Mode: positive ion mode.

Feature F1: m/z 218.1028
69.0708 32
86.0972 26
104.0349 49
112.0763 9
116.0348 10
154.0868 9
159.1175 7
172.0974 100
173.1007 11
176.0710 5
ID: Ion C9H16NO5+, likely [M+H]+ of C9H15NO5; structure open. Confidence 1.00. Elutes at 6.5 min.
Fragment ions: 69.0708 = C5H9+; 86.0972 = C5H12N+; 104.0349 = C3H6NO3+; 112.0763 = C6H10NO+; 116.0348 = C4H6NO3+; 154.0868 = C8H12NO2+ (loss of CH2O2 + H2O); 172.0974 = C8H14NO3+ (loss of CH2O2)
Ranked candidates for C9H15NO5 [M+H]+: 2-[(2-carboxyacetyl)amino]-3-methylpentanoic acid, CCC(C)C(NC(=O)CC(=O)O)C(=O)O (in silico) (17%); something else (83%)

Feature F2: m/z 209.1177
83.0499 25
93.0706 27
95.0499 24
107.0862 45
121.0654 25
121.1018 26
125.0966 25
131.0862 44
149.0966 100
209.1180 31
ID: Composition C12H17O3+; not identified further. Confidence 1.00. Elutes at 6.0 min.
Fragment ions: 83.0499 = C5H7O+; 93.0706 = C7H9+; 95.0499 = C6H7O+; 107.0862 = C8H11+; 121.0654 = C8H9O+ (loss of C4H8O2); 121.1018 = C9H13+ (loss of C3H4O3); 125.0966 = C8H13O+ (loss of C4H4O2); 131.0862 = C10H11+ (loss of C2H6O3); 149.0966 = C10H13O+ (loss of C2H4O2); 209.1180 = precursor

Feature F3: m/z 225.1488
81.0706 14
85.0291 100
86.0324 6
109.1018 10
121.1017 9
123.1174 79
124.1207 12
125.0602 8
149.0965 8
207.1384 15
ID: Composition C13H21O3+; not identified further. Confidence 1.00. Elutes at 6.4 min.
Fragment ions: 81.0706 = C6H9+; 85.0291 = C4H5O2+; 109.1018 = C8H13+; 121.1017 = C9H13+; 123.1174 = C9H15+; 125.0602 = C7H9O2+; 149.0965 = C10H13O+ (loss of C3H8O2); 207.1384 = C13H19O2+ (loss of H2O)

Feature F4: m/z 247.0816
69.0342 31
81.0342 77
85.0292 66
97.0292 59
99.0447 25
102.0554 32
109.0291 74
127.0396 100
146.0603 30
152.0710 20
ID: Composition C10H15O7+; not identified further. Confidence 1.00. Elutes at 5.7 min.
Fragment ions: 69.0342 = C4H5O+; 81.0342 = C5H5O+; 85.0292 = C4H5O2+; 97.0292 = C5H5O2+; 99.0447 = C5H7O2+; 109.0291 = C6H5O2+; 127.0396 = C6H7O3+

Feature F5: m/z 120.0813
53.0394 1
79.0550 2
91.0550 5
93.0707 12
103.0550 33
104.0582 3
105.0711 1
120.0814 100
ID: Composition C8H10N+; not identified further. Confidence 1.00. Elutes at 6.7 min.
Fragment ions: 53.0394 = C4H5+ (loss of C4H5N); 79.0550 = C6H7+ (loss of C2H3N); 91.0550 = C7H7+ (loss of CH3N); 93.0707 = C7H9+ (loss of HCN); 103.0550 = C8H7+ (loss of NH3); 120.0814 = precursor

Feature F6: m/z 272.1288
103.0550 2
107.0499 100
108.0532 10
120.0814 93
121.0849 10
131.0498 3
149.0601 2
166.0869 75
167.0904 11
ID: [M+H]+ of C16H17NO3; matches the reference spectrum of O=C(O)C(Cc1ccccc1)NCc1ccccc1O. Elutes at 6.7 min.
Fragment ions: 103.0550 = C8H7+; 107.0499 = C7H7O+ (*Cc1ccccc1O); 120.0814 = C8H10N+ phenylalanine immonium; 131.0498 = C9H7O+; 149.0601 = C9H9O2+ (*C(Cc1ccccc1)C(=O)O); 166.0869 = C9H12NO2+ (*NC(Cc1ccccc1)C(=O)O)

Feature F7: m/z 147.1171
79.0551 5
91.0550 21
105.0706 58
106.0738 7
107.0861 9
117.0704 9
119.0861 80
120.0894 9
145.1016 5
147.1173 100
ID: Composition C11H15+; not identified further. Confidence 1.00. Elutes at 6.5 min.
Fragment ions: 79.0551 = C6H7+ (loss of C5H8); 91.0550 = C7H7+ (loss of C4H8); 105.0706 = C8H9+ (loss of C3H6); 107.0861 = C8H11+ (loss of C3H4); 117.0704 = C9H9+ (loss of C2H6); 119.0861 = C9H11+ (loss of C2H4); 147.1173 = precursor

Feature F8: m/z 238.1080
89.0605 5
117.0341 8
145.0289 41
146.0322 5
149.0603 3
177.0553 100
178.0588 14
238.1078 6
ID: Composition C12H16NO4+; not identified further. Class: Cinnamic acids and derivatives. Confidence 1.00. Elutes at 6.6 min.
Fragment ions: 89.0605 = C4H9O2+; 117.0341 = C8H5O+; 145.0289 = C9H5O2+ (loss of C3H11NO2); 177.0553 = C10H9O3+ (loss of C2H7NO); 238.1078 = precursor

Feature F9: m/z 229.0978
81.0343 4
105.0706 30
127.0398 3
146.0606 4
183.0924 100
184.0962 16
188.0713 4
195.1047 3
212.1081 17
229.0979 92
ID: Composition C13H13N2O2+; not identified further. Confidence 1.00. Elutes at 6.7 min.
Fragment ions: 105.0706 = C8H9+; 183.0924 = C12H11N2+ (loss of CH2O2); 229.0979 = precursor

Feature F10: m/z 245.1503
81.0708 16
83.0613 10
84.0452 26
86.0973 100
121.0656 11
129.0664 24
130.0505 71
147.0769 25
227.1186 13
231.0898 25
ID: Ion C11H21N2O4+, likely [M+H]+ of C11H20N2O4; structure open. Confidence 0.97. Elutes at 6.8 min.
Fragment ions: 81.0708 = C6H9+; 83.0613 = C4H7N2+; 84.0452 = C4H6NO+; 86.0973 = C5H12N+; 121.0656 = C8H9O+; 129.0664 = C5H9N2O2+; 130.0505 = C5H8NO3+; 147.0769 = C5H11N2O3+ (loss of C6H10O)
Ranked candidates for C11H20N2O4 [M+H]+: isocaproylglutamine, CC(C)CCC(=O)NC(CCC(N)=O)C(=O)O (42%); hexanoylglutamine, CCCCCC(=O)NC(CCC(N)=O)C(=O)O (24%); something else (34%)

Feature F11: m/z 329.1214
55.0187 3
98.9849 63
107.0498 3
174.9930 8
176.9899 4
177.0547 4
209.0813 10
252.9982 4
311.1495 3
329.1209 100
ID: Unassigned. Elutes at 5.7 min.

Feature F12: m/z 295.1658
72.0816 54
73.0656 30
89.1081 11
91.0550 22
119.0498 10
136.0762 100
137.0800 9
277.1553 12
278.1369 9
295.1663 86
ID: Ion C15H23N2O4+, likely [M+H]+ of C15H22N2O4; structure open. Confidence 0.97. Elutes at 5.9 min.
Fragment ions: 72.0816 = C4H10N+; 73.0656 = C4H9O+; 89.1081 = C4H13N2+; 91.0550 = C7H7+; 119.0498 = C8H7O+; 136.0762 = C8H10NO+; 277.1553 = C15H21N2O3+ (loss of H2O); 295.1663 = precursor

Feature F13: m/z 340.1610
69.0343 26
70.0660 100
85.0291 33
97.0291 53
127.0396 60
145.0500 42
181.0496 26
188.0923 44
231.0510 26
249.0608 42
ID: Composition C13H26NO9+; not identified further. Confidence 0.93. Elutes at 5.8 min.
Fragment ions: 69.0343 = C4H5O+; 85.0291 = C4H5O2+; 97.0291 = C5H5O2+; 127.0396 = C6H7O3+; 145.0500 = C6H9O4+; 181.0496 = C9H9O4+; 188.0923 = C8H14NO4+

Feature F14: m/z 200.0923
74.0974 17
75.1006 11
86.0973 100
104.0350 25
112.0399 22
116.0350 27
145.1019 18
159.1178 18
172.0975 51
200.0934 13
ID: Composition C9H14NO4+; not identified further. Confidence 0.99. Elutes at 6.8 min.
Fragment ions: 86.0973 = C5H12N+; 104.0350 = C3H6NO3+ (loss of C6H8O); 112.0399 = C5H6NO2+ (loss of C4H8O2); 116.0350 = C4H6NO3+ (loss of C5H8O); 172.0975 = C8H14NO3+ (loss of CO); 200.0934 = precursor

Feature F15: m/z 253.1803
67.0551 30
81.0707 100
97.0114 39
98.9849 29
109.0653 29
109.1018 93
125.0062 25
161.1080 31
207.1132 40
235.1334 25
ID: Ion C15H25O3+, likely [M+H]+ of C15H24O3; structure open. Confidence 0.94. Elutes at 6.5 min.
Fragment ions: 67.0551 = C5H7+; 81.0707 = C6H9+; 109.0653 = C7H9O+; 109.1018 = C8H13+

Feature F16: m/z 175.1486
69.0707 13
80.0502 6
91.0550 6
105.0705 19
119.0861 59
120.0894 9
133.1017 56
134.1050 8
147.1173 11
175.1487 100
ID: Composition C13H19+; not identified further. Confidence 1.00. Elutes at 6.6 min.
Fragment ions: 69.0707 = C5H9+; 91.0550 = C7H7+ (loss of C6H12); 105.0705 = C8H9+ (loss of C5H10); 119.0861 = C9H11+ (loss of C4H8); 133.1017 = C10H13+ (loss of C3H6); 147.1173 = C11H15+ (loss of C2H4); 175.1487 = precursor
Ranked candidates for C13H20O [M+H-H2O]+: 2,5,5-trimethyl-1,3,6,7-tetrahydronaphthalen-2-ol, CC1(O)CC=C2C(=CCCC2(C)C)C1 (12%); CC1=CC2=CC(O)CC(C)(C)C2CC1 (in silico) (3%); something else (85%)

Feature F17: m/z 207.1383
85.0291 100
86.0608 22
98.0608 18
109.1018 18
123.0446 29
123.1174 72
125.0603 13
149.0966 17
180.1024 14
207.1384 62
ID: Composition C13H19O2+; not identified further. Confidence 1.00. Elutes at 6.4 min.
Fragment ions: 85.0291 = C4H5O2+; 109.1018 = C8H13+ (loss of C5H6O2); 123.0446 = C7H7O2+ (loss of C6H12); 123.1174 = C9H15+ (loss of C4H4O2); 125.0603 = C7H9O2+ (loss of C6H10); 149.0966 = C10H13O+ (loss of C3H6O); 207.1384 = precursor

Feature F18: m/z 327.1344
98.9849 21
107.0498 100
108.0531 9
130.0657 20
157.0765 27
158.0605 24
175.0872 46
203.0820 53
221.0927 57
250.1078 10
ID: Ion C18H19N2O4+, likely [M+H]+ of C18H18N2O4; structure open. Confidence 0.97. Elutes at 6.2 min.
Fragment ions: 107.0498 = C7H7O+; 130.0657 = C9H8N+; 157.0765 = C10H9N2+; 158.0605 = C10H8NO+; 175.0872 = C10H11N2O+; 203.0820 = C11H11N2O2+; 221.0927 = C11H13N2O3+; 250.1078 = C13H16NO4+ (loss of C5H3N)

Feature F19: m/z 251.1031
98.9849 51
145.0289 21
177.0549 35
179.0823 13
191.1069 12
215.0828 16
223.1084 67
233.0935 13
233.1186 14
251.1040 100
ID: Composition C12H15N2O4+; not identified further. Confidence 0.98. Elutes at 6.2 min.
Fragment ions: 145.0289 = C9H5O2+; 177.0549 = C10H9O3+ (loss of C2H6N2O); 179.0823 = C9H11N2O2+ (loss of C3H4O2); 215.0828 = C12H11N2O2+ (loss of 2 H2O); 223.1084 = C11H15N2O3+ (loss of CO); 233.0935 = C12H13N2O3+ (loss of H2O); 251.1040 = precursor

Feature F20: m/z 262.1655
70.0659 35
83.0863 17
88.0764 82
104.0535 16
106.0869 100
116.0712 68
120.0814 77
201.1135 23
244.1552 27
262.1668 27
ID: Ion C12H24NO5+, likely [M+H]+ of C12H23NO5; structure open. Confidence 0.96. Elutes at 6.2 min.
Fragment ions: 70.0659 = C4H8N+; 83.0863 = C6H11+; 88.0764 = C4H10NO+; 106.0869 = C4H12NO2+; 116.0712 = C5H10NO2+; 120.0814 = C8H10N+; 201.1135 = C10H17O4+ (loss of C2H7NO); 244.1552 = C12H22NO4+ (loss of H2O); 262.1668 = precursor
Ranked candidates for C12H23NO5 [M+H]+: O=C(O)CCCCCCC(=O)N(CCO)CCO (in silico) (12%); O=C(O)CCCCCCC(=O)OCCNCCO (in silico) (9%); something else (79%)

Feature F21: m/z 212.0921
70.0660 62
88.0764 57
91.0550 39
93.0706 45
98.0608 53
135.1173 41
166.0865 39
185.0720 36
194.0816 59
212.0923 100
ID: Composition C10H14NO4+; not identified further. Confidence 0.99. Elutes at 6.0 min.
Fragment ions: 70.0660 = C4H8N+; 88.0764 = C4H10NO+; 91.0550 = C7H7+; 93.0706 = C7H9+; 98.0608 = C5H8NO+; 166.0865 = C9H12NO2+ (loss of CH2O2); 194.0816 = C10H12NO3+ (loss of H2O); 212.0923 = precursor

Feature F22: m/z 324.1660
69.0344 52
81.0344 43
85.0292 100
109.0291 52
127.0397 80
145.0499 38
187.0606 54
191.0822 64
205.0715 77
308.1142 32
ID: Composition C13H26NO8+; not identified further. Confidence 0.99. Elutes at 6.8 min.
Fragment ions: 69.0344 = C4H5O+; 81.0344 = C5H5O+; 85.0292 = C4H5O2+; 109.0291 = C6H5O2+; 127.0397 = C6H7O3+; 145.0499 = C6H9O4+; 205.0715 = C8H13O6+

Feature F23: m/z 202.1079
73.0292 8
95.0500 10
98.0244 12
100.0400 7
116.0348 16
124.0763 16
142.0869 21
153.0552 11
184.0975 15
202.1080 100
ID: Composition C9H16NO4+; not identified further. Confidence 0.97. Elutes at 6.6 min.
Fragment ions: 73.0292 = C3H5O2+; 95.0500 = C6H7O+; 98.0244 = C4H4NO2+; 100.0400 = C4H6NO2+; 116.0348 = C4H6NO3+ (loss of C5H10O); 124.0763 = C7H10NO+ (loss of C2H6O3); 142.0869 = C7H12NO2+ (loss of C2H4O2); 153.0552 = C8H9O3+ (loss of CH7NO); 184.0975 = C9H14NO3+ (loss of H2O); 202.1080 = precursor

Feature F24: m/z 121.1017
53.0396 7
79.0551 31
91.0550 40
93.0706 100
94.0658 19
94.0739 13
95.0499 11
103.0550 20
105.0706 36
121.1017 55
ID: Composition C9H13+; not identified further. Confidence 0.96. Elutes at 6.7 min.
Fragment ions: 53.0396 = C4H5+ (loss of C5H8); 79.0551 = C6H7+ (loss of C3H6); 91.0550 = C7H7+ (loss of C2H6); 93.0706 = C7H9+ (loss of C2H4); 105.0706 = C8H9+ (loss of CH4); 121.1017 = precursor

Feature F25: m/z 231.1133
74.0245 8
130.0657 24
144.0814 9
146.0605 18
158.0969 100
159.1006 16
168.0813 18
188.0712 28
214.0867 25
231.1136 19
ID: [M+H]+ of Tetrahydroharman-3-carboxylic acid (C13H14N2O2); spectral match. CC1NC(C(=O)O)Cc2c1[nH]c1ccccc21. Elutes at 6.2 min.
Fragment ions: 74.0245 = C2H4NO2+; 130.0657 = C9H8N+ indolylmethyl (quinolinium); 144.0814 = C10H10N+ (loss of C3H5NO2); 146.0605 = C9H8NO+ (loss of C4H7NO); 158.0969 = C11H12N+ (loss of C2H3NO2); 168.0813 = C12H10N+ (loss of CH5NO2); 188.0712 = C11H10NO2+ (loss of C2H5N); 214.0867 = C13H12NO2+ (loss of NH3); 231.1136 = precursor

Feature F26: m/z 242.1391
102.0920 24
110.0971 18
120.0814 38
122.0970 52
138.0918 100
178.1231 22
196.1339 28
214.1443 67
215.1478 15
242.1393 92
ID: Ion C12H20NO4+, likely [M+H]+ of C12H19NO4; structure open. Confidence 0.96. Elutes at 6.1 min.
Fragment ions: 102.0920 = C5H12NO+; 110.0971 = C7H12N+; 120.0814 = C8H10N+; 122.0970 = C8H12N+; 138.0918 = C8H12NO+; 178.1231 = C11H16NO+ (loss of CH2O2 + H2O); 196.1339 = C11H18NO2+ (loss of CH2O2); 214.1443 = C11H20NO3+ (loss of CO); 242.1393 = precursor

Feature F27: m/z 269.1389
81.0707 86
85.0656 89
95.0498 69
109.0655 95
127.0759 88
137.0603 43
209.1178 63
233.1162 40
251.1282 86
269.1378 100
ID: No confident match or formula. Elutes at 6.0 min.

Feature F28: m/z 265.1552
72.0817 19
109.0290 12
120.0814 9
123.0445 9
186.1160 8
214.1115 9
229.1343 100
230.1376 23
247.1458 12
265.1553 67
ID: Composition C14H21N2O3+; not identified further. Confidence 0.95. Elutes at 6.7 min.
Fragment ions: 72.0817 = C4H10N+; 109.0290 = C6H5O2+; 120.0814 = C8H10N+; 123.0445 = C7H7O2+; 229.1343 = C14H17N2O+ (loss of 2 H2O); 247.1458 = C14H19N2O2+ (loss of H2O); 265.1553 = precursor

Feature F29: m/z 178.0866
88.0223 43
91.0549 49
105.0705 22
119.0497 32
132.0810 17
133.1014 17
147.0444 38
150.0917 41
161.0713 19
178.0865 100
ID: Composition C10H12NO2+; not identified further. Confidence 0.99. Elutes at 6.0 min.
Fragment ions: 91.0549 = C7H7+ (loss of C3H5NO2); 105.0705 = C8H9+ (loss of C2H3NO2); 119.0497 = C8H7O+ (loss of C2H5NO); 132.0810 = C9H10N+ (loss of CH2O2); 147.0444 = C9H7O2+ (loss of CH5N); 150.0917 = C9H12NO+ (loss of CO); 178.0865 = precursor
Ranked candidates for C10H13NO3 [M+H-H2O]+: Tyrosine methyl ester, COC(=O)C(N)Cc1ccc(O)cc1 (4%); N-Methyltyrosine, CNC(Cc1ccc(O)cc1)C(=O)O (4%); N-Acetyldopamine, CC(=O)NCCc1ccc(O)c(O)c1 (3%); something else (89%)

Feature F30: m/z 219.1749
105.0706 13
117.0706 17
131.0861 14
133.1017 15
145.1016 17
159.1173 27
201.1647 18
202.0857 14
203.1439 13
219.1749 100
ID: Composition C15H23O+; not identified further. Confidence 1.00. Elutes at 6.1 min.
Fragment ions: 105.0706 = C8H9+; 117.0706 = C9H9+; 131.0861 = C10H11+ (loss of C5H12O); 133.1017 = C10H13+ (loss of C5H10O); 145.1016 = C11H13+ (loss of C4H10O); 159.1173 = C12H15+ (loss of C3H8O); 201.1647 = C15H21+ (loss of H2O); 203.1439 = C14H19O+ (loss of CH4); 219.1749 = precursor

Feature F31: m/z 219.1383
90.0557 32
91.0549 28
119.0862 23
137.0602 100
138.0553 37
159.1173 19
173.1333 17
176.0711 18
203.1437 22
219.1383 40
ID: Composition C14H19O2+; not identified further. Confidence 1.00. Elutes at 6.4 min.
Fragment ions: 91.0549 = C7H7+; 119.0862 = C9H11+; 137.0602 = C8H9O2+ (loss of C6H10); 159.1173 = C12H15+ (loss of C2H4O2); 173.1333 = C13H17+ (loss of CH2O2); 219.1383 = precursor

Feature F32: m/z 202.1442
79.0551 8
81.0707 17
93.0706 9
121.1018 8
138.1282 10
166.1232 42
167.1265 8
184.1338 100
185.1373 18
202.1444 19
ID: Ion C10H20NO3+, likely [M+H]+ of C10H19NO3; structure open. Confidence 0.79. Elutes at 5.8 min.
Fragment ions: 79.0551 = C6H7+; 81.0707 = C6H9+; 93.0706 = C7H9+; 121.1018 = C9H13+ (loss of CH7NO3); 138.1282 = C9H16N+ (loss of CH2O2 + H2O); 166.1232 = C10H16NO+ (loss of 2 H2O); 184.1338 = C10H18NO2+ (loss of H2O); 202.1444 = precursor
Ranked candidates for C10H19NO3 [M+H]+: 10-amino-9-oxodecanoic acid, NCC(=O)CCCCCCCC(=O)O (10%); something else (90%)

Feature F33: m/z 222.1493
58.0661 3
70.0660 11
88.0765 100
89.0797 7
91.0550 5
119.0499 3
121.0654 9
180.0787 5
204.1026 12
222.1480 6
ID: Composition C13H20NO2+; not identified further. Confidence 0.99. Elutes at 6.5 min.
Fragment ions: 70.0660 = C4H8N+; 88.0765 = C4H10NO+; 91.0550 = C7H7+; 121.0654 = C8H9O+; 222.1480 = precursor

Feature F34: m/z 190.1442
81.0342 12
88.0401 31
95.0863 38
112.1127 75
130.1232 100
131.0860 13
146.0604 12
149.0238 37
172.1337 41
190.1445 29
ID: Ion C9H20NO3+, likely [M+H]+ of C9H19NO3; structure open. Confidence 0.95. Elutes at 5.9 min.
Fragment ions: 81.0342 = C5H5O+; 88.0401 = C3H6NO2+; 95.0863 = C7H11+ (loss of C2H9NO3); 112.1127 = C7H14N+ (loss of C2H6O3); 130.1232 = C7H16NO+ (loss of C2H4O2); 172.1337 = C9H18NO2+ (loss of H2O); 190.1445 = precursor
Ranked candidates for C9H19NO3 [M+H]+: CCCCCC(O)C(N)CC(=O)O (in silico) (13%); something else (87%)

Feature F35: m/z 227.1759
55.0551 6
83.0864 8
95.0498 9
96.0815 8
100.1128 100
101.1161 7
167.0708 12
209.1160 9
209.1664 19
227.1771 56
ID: Composition C12H23N2O2+; not identified further. Confidence 0.96. Elutes at 6.3 min.
Fragment ions: 55.0551 = C4H7+; 83.0864 = C6H11+; 95.0498 = C6H7O+; 96.0815 = C6H10N+; 100.1128 = C6H14N+; 209.1664 = C12H21N2O+ (loss of H2O); 227.1771 = precursor

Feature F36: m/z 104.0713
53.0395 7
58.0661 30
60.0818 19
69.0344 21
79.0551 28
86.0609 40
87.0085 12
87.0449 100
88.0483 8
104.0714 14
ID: Ion C4H10NO2+, likely [M+H]+ of C4H9NO2; structure open. Confidence 0.99. Elutes at 6.6 min.
Fragment ions: 58.0661 = C3H8N+ (loss of CH2O2); 60.0818 = C3H10N+ (loss of CO2); 69.0344 = C4H5O+ (loss of H2O + NH3); 86.0609 = C4H8NO+ (loss of H2O); 87.0449 = C4H7O2+ (loss of NH3); 104.0714 = precursor
Ranked candidates for C4H9NO2 [M+H]+: gamma-Aminobutyric acid, NCCCC(=O)O (13%); something else (87%)

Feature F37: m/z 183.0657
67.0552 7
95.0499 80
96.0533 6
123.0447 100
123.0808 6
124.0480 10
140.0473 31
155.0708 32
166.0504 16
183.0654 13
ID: Ion C9H11O4+, likely [M+H]+ of C9H10O4; structure open. Confidence 0.94. Elutes at 6.6 min.
Fragment ions: 67.0552 = C5H7+; 95.0499 = C6H7O+ (loss of C3H4O3); 123.0447 = C7H7O2+ (loss of C2H4O2); 140.0473 = C7H8O3+•; 155.0708 = C8H11O3+ (loss of CO); 183.0654 = precursor
Ranked candidates for C9H10O4 [M+H]+: Syringaldehyde, COc1cc(C=O)cc(OC)c1O (15%); 5-hydroxy-2,4-dimethoxybenzaldehyde, COc1cc(OC)c(C=O)cc1O (3%); 4-hydroxy-2,5-dimethoxybenzaldehyde, COc1cc(C=O)c(OC)cc1O (3%); something else (79%)

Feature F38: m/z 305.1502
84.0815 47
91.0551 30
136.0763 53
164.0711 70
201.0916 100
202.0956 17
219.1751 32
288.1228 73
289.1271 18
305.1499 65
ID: Composition C16H21N2O4+; not identified further. Confidence 0.98. Elutes at 6.6 min.
Fragment ions: 84.0815 = C5H10N+; 91.0551 = C7H7+; 136.0763 = C8H10NO+; 164.0711 = C9H10NO2+; 201.0916 = C13H13O2+; 305.1499 = precursor

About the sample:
Organism: Cyrtopodium glutiniferum
Acquired on: Q Exactive Plus
Study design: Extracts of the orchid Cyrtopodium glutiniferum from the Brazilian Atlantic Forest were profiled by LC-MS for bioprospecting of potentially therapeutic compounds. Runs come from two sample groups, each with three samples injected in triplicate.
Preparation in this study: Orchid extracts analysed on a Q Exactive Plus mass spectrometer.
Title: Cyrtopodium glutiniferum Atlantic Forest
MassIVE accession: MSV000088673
